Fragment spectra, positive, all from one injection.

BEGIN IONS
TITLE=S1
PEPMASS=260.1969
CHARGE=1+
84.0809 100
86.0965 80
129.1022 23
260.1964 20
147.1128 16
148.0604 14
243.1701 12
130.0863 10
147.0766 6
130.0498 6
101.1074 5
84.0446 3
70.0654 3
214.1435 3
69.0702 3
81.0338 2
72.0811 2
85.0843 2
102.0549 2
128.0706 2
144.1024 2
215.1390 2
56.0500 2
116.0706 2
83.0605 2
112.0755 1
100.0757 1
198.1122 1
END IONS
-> Main product ions: 86.0965 C5H12N+, 84.0809 C5H10N+. C12H26N3O3+; most likely C12H25N3O3 as [M+H]+. No structure assigned. Likely class: Carboxylic acids and derivatives. Confidence 0.97. Retention time: 23 s.
Chance of each structure for C12H25N3O3 [M+H]+: isoleucyl-lysine, CCC(C)C(N)C(=O)NC(CCCCN)C(=O)O: 17%; leucyllysine, CC(C)CC(N)C(=O)NC(CCCCN)C(=O)O: 10%; H-Lys-Leu-OH, CC(C)CC(NC(=O)C(N)CCCCN)C(=O)O: 4%; Lysyl-Isoleucine, CCC(C)C(NC(=O)C(N)CCCCN)C(=O)O: 4%; something else: 65%

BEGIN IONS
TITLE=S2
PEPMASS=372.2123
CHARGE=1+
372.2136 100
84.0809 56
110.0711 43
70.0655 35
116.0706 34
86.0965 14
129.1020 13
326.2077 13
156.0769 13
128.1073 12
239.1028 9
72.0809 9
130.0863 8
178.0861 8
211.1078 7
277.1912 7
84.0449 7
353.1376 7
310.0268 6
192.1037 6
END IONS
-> Main product ions: 116.0706 C5H10NO2+, 110.0711 C5H8N3+, 84.0809 C5H10N+, 70.0655 C4H8N+. The ion is C17H30N3O6+. Likely class: Carboxylic acids and derivatives. Confidence 0.95. Retention time: 36 s.

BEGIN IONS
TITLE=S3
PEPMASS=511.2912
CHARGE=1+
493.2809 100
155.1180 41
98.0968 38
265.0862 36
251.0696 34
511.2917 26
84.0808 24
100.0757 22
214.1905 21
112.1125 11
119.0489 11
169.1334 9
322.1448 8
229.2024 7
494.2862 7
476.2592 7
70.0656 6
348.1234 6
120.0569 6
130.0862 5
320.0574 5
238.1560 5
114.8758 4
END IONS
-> C28H39N4O5+; most likely C28H38N4O5 as [M+H]+. No structure assigned. Confidence 0.96. Retention time: 32 s.

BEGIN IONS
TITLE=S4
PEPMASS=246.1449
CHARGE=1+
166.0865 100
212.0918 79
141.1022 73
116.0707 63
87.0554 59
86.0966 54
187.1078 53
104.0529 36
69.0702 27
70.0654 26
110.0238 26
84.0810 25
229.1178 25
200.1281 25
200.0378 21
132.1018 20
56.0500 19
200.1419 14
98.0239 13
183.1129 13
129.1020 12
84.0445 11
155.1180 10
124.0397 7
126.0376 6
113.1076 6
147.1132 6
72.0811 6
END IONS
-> C10H20N3O4+; most likely C10H19N3O4 as [M+H]+. No structure assigned. Likely class: Carboxylic acids and derivatives. Confidence 0.95. Retention time: 34 s.
Chance of each structure for C10H19N3O4 [M+H]+: Asparaginyl-Isoleucine, CCC(C)C(NC(=O)C(N)CC(N)=O)C(=O)O: 18%; Asn-Leu, CC(C)CC(NC(=O)C(N)CC(N)=O)C(=O)O: 4%; something else: 78%

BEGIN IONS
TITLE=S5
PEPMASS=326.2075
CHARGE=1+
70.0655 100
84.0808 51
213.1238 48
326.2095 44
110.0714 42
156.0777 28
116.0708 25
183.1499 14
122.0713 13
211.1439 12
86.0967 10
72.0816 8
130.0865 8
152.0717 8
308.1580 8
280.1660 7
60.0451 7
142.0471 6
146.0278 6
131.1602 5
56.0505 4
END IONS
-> Assigned ions: 84.0808 C5H10N+, 70.0655 C4H8N+. C16H28N3O4+; most likely C16H27N3O4 as [M+H]+. No structure assigned. Confidence 0.98. Retention time: 35 s.
Chance of each structure for C16H27N3O4 [M+H]+: Ile-Pro-Pro, CCC(C)C(N)C(=O)N1CCCC1C(=O)N1CCCC1C(=O)O: 15%; Leu-Pro-Pro, CC(C)CC(N)C(=O)N1CCCC1C(=O)N1CCCC1C(=O)O: 13%; something else: 72%

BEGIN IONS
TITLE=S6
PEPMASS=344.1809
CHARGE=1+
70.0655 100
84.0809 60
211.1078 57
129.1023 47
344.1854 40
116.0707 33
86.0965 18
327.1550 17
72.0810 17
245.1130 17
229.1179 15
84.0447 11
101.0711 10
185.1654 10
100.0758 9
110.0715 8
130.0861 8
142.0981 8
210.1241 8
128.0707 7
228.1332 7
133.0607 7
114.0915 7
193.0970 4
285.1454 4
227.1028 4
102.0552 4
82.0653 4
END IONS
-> Main product ions: 211.1078 C10H15N2O3+, 129.1023 C6H13N2O+, 116.0707 C5H10NO2+, 86.0965 C5H12N+, 84.0809 C5H10N+, 70.0655 C4H8N+. C15H26N3O6+; most likely C15H25N3O6 as [M+H]+. No structure assigned. Confidence 0.71. Retention time: 25 s.

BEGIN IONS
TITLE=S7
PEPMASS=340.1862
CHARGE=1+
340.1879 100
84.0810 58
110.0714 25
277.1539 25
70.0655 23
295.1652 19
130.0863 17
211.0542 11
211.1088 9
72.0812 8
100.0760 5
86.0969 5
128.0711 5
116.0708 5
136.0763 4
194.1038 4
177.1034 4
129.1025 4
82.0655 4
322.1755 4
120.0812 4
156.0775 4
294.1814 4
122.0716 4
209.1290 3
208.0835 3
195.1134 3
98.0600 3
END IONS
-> Best ion formula, uncertain: C16H26N3O5+. Confidence 0.83. Retention time: 29 s.

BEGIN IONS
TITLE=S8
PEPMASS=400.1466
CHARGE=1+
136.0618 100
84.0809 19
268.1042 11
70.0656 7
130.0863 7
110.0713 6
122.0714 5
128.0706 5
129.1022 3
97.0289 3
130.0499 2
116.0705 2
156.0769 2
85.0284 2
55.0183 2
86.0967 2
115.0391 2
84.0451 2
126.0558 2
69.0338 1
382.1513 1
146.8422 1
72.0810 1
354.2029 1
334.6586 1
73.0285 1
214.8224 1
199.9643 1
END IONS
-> Fragments: 136.0618 C5H6N5+, 84.0809 C5H10N+. C15H22N5O8+; most likely C15H21N5O8 as [M+H]+. No structure assigned. Likely class: Purine nucleosides. Confidence 0.95. Retention time: 25 s.
Chance of each structure for C15H21N5O8 [M+H]+: Nc1ncnc2c1ncn2C1OC(COC2OC(CO)C(O)C2O)C(O)C1O: 16%; Nc1ncnc2c1ncn2C1OC(CO)C(O)C1OC1OC(CO)C(O)C1O: 12%; OCC1OC(Nc2ncnc3c2ncn3C2OC(CO)C(O)C2O)C(O)C1O: 12%; Nc1ncnc2c1ncn2C1OC(CO)C(OC2OC(CO)C(O)C2O)C1O: 5%; N=c1c2ncn(C3OC(CO)C(O)C3O)c2ncn1C1OC(CO)C(O)C1O: 3%; something else: 52%

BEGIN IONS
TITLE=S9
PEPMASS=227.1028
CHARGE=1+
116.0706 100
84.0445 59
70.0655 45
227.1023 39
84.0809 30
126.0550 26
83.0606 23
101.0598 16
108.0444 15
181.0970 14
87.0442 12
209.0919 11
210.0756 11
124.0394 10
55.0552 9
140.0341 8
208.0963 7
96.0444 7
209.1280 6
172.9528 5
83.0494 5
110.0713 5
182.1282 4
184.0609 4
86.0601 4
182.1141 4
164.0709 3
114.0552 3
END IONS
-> Fragments: 116.0706 C5H10NO2+, 84.0445 C4H6NO+, 70.0655 C4H8N+. C10H15N2O4+; most likely C10H14N2O4 as [M+H]+. No structure assigned. Likely class: Carboxylic acids and derivatives. Confidence 0.82. Retention time: 22 s.

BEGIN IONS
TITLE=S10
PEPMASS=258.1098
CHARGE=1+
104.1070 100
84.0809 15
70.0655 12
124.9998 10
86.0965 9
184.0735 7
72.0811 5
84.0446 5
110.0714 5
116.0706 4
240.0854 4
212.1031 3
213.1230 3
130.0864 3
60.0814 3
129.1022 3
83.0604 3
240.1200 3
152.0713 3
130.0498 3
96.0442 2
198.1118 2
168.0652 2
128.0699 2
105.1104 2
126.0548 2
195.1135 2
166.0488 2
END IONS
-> Fragment formulas: 124.9998 C2H6O4P+, 104.1070 C5H14NO+, 84.0809 C5H10N+, 70.0655 C4H8N+. The ion is C8H21NO6P+. Confidence 1.00. Retention time: 21 s.

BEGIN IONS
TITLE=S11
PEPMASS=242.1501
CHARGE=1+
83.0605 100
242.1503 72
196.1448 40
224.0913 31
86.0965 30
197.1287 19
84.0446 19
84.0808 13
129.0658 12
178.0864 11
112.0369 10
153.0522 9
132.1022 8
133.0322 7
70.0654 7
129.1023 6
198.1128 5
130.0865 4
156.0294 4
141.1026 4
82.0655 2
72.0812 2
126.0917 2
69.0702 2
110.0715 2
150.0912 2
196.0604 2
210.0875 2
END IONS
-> Fragment formulas: 196.1448 C10H18N3O+, 83.0605 C4H7N2+. The ion is C11H20N3O3+. Likely class: Carboxylic acids and derivatives. Confidence 0.99. Retention time: 31 s.
Chance of each structure: Gln-Leu, CC(C)CC(NC(=O)C(N)CCC(N)=O)C(=O)O as [M+H-H2O]+: 8%; CC(C)CC1NC(=O)C(CCC(N)=O)NC1=O as [M+H]+: 6%; Gln-Ile, CCC(C)C(NC(=O)C(N)CCC(N)=O)C(=O)O as [M+H-H2O]+: 3%; something else: 83%

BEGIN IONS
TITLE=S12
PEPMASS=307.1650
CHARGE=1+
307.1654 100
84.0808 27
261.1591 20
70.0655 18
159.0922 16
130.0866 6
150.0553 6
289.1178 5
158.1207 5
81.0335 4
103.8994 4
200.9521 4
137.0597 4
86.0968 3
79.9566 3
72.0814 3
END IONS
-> Main product ions: 261.1591 C15H21N2O2+, 159.0922 C10H11N2+, 150.0553 C8H8NO2+, 130.0866 C6H12NO2+, 84.0808 C5H10N+, 70.0655 C4H8N+. Best ion formula, uncertain: C16H23N2O4+. Confidence 0.84. Retention time: 38 s.

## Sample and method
Organism or sample type: Mus musculus
MS platform: Q Exactive
Study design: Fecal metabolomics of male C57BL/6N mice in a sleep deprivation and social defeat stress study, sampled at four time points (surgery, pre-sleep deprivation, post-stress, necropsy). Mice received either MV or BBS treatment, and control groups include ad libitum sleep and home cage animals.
Latitude and longitude as deposited: 42.06 N, 87.67 W
Method: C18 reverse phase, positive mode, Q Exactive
Material: stool
Extract: methanol-water (1:1)
Time: pre sleep deprivation
Strain: C57BL/6N
Sleep: ad libitum
Treatment: BBS (control)
Dataset: ONR Primary - Stool
Accession: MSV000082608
